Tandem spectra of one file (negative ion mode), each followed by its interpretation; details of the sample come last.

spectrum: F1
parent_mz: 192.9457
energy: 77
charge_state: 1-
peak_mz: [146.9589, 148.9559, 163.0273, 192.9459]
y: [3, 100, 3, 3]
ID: No annotation. Retention 92 s.

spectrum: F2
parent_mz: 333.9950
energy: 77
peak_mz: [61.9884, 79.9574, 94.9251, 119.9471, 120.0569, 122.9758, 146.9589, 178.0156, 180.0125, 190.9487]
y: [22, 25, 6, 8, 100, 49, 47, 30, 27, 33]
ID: No annotation. Retention 99 s.

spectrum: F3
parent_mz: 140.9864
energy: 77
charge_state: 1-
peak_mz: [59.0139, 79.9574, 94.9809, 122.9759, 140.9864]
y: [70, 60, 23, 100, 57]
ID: Fragment formulas: 122.9759 C2H3O4S-, 94.9809 CH3O3S-, 59.0139 C2H3O2-. Ion formula C2H5O5S-; adduct and structure open. Likely class: Organic sulfonic acids and derivatives. Confidence 1.00. Retention 97 s.

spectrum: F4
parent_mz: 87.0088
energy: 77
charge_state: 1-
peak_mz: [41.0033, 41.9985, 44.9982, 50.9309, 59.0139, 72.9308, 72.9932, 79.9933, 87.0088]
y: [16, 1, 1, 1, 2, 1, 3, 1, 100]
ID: Peaks explained: 72.9932 C2HO3-, 59.0139 C2H3O2-, 44.9982 CHO2-, 41.0033 C2HO-. Ion formula C3H3O3-; adduct and structure open. Confidence 1.00. Retention 95 s.

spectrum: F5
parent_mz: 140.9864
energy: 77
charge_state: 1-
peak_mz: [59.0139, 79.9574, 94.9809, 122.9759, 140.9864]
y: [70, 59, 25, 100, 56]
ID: Assigned ions: 122.9759 C2H3O4S-, 94.9809 CH3O3S-, 59.0139 C2H3O2-. Ion formula C2H5O5S-; adduct and structure open. Likely class: Organic sulfonic acids and derivatives. Confidence 1.00. Retention 92 s.

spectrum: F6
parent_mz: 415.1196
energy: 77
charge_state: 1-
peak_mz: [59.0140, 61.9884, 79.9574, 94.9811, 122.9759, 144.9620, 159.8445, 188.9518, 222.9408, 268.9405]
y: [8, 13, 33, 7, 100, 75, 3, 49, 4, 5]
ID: No confident match or formula. Retention 101 s.

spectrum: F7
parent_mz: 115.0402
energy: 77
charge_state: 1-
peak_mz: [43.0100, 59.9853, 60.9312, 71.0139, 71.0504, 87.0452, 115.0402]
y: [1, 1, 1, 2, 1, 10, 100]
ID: Likely formula C5H8O3 ([M-H]-, ion C5H7O3-). Confidence 0.97. Retention 95 s.
Structure candidates for C5H8O3 [M-H]-, most likely first: 3-hydroxy-3-methyl-2-oxobutanal, CC(C)(O)C(=O)C=O 7% | 2-Oxopentanoic acid, CCCC(=O)C(=O)O 5% | alpha-Ketoisovaleric acid, CC(C)C(=O)C(=O)O 4% | 1,2-dihydroxypent-1-en-3-one, CCC(=O)C(O)=CO 3% | something else 81%

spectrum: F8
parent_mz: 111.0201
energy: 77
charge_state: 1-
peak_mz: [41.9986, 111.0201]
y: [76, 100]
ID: Likely formula C4H4N2O2 ([M-H]-, ion C4H3N2O2-). Confidence 0.90. Retention 98 s.
Structure candidates for C4H4N2O2 [M-H]-, most likely first: Uracil, O=c1cc[nH]c(=O)[nH]1 11% | 4-hydroxy-1H-pyrimidin-6-one, O=c1cc(O)nc[nH]1 3% | Cellocidin, NC(=O)C#CC(N)=O 3% | something else 83%

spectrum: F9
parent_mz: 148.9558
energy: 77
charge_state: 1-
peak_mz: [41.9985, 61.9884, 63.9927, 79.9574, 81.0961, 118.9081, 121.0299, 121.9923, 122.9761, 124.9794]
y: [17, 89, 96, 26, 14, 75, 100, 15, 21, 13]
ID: Unknown. Retention 96 s.

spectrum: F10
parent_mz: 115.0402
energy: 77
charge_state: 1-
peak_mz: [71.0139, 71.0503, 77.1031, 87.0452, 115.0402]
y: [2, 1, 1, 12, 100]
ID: Likely formula C5H8O3 ([M-H]-, ion C5H7O3-). Confidence 0.98. Retention 99 s.
Structure candidates for C5H8O3 [M-H]-, most likely first: 3-hydroxy-3-methyl-2-oxobutanal, CC(C)(O)C(=O)C=O 7% | 2-Oxopentanoic acid, CCCC(=O)C(=O)O 5% | alpha-Ketoisovaleric acid, CC(C)C(=O)C(=O)O 4% | 1,2-dihydroxypent-1-en-3-one, CCC(=O)C(O)=CO 3% | something else 81%

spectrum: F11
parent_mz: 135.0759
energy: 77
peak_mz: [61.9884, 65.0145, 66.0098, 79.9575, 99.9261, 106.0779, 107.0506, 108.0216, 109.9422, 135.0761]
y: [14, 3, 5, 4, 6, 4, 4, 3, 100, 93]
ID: Unknown. Retention 98 s.

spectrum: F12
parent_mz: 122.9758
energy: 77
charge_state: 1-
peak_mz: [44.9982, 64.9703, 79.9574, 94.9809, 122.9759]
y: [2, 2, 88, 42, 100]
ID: Likely formula C2H4O4S ([M-H]-, ion C2H3O4S-). Likely class: Organic sulfonic acids and derivatives. Confidence 1.00. Retention 99 s.
Structure candidates for C2H4O4S [M-H]-, most likely first: Sulfoacetaldehyde, O=CCS(=O)(=O)O 48% | oxirane-2-sulfonic acid, O=S(=O)(O)C1CO1 4% | something else 48%

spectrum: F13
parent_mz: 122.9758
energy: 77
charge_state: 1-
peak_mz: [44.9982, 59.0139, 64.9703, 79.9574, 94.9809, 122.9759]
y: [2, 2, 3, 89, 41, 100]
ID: Likely formula C2H4O4S ([M-H]-, ion C2H3O4S-). Likely class: Organic sulfonic acids and derivatives. Confidence 1.00. Retention 95 s.
Structure candidates for C2H4O4S [M-H]-, most likely first: Sulfoacetaldehyde, O=CCS(=O)(=O)O 48% | oxirane-2-sulfonic acid, O=S(=O)(O)C1CO1 4% | something else 48%

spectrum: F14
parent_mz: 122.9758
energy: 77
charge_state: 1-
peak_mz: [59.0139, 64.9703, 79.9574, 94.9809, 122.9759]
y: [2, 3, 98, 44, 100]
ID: Likely formula C2H4O4S ([M-H]-, ion C2H3O4S-). Likely class: Organic sulfonic acids and derivatives. Confidence 1.00. Retention 90 s.
Structure candidates for C2H4O4S [M-H]-, most likely first: Sulfoacetaldehyde, O=CCS(=O)(=O)O 48% | oxirane-2-sulfonic acid, O=S(=O)(O)C1CO1 4% | something else 48%

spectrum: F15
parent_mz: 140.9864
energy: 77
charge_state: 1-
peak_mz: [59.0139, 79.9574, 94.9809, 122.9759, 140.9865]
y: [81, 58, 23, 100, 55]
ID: Ion formula C2H5O5S-; adduct and structure open. Likely class: Organic sulfonic acids and derivatives. Confidence 1.00. Retention 103 s.

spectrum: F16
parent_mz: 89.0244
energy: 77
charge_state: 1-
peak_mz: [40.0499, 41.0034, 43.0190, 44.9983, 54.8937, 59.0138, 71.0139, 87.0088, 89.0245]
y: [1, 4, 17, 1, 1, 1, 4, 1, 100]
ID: Ion formula C3H5O3-; adduct and structure open. Confidence 1.00. Retention 99 s.

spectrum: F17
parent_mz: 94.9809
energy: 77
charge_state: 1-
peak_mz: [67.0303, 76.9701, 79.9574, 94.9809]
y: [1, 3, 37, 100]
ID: Likely formula CH4O3S ([M-H]-, ion CH3O3S-). Confidence 0.99. Retention 97 s.
Structure candidates for CH4O3S [M-H]-, most likely first: Methanesulfonic acid, CS(=O)(=O)O 23% | O=[SH](O)=CO 3% | something else 74%

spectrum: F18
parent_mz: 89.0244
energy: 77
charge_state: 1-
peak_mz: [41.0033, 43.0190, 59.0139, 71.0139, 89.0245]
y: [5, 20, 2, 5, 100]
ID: Ion formula C3H5O3-; adduct and structure open. Confidence 1.00. Retention 93 s.

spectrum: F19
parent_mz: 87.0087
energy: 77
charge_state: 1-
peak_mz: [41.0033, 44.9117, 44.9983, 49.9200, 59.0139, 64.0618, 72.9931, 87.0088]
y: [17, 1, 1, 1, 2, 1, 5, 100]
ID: Assigned ions: 72.9931 C2HO3-, 59.0139 C2H3O2-, 41.0033 C2HO-. Ion formula C3H3O3-; adduct and structure open. Confidence 1.00. Retention 100 s.

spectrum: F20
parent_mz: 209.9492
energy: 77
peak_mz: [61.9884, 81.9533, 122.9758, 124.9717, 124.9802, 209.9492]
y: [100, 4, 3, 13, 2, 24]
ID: No annotation. Retention 92 s.

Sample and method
Organism or sample type: Mus musculus
Instrument: Thermo orbitrap exploris 240
Study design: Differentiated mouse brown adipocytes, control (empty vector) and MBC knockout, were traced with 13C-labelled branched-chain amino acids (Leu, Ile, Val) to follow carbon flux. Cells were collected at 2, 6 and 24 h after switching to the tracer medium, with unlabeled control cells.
Material: differentiated brown adipocytes
Genotype: control (empty vector)
Treatment: 13C-labelled BCAA (Leu, Ile, Val) tracer
Time: 24 h
Sample metadata: Cell
Dataset: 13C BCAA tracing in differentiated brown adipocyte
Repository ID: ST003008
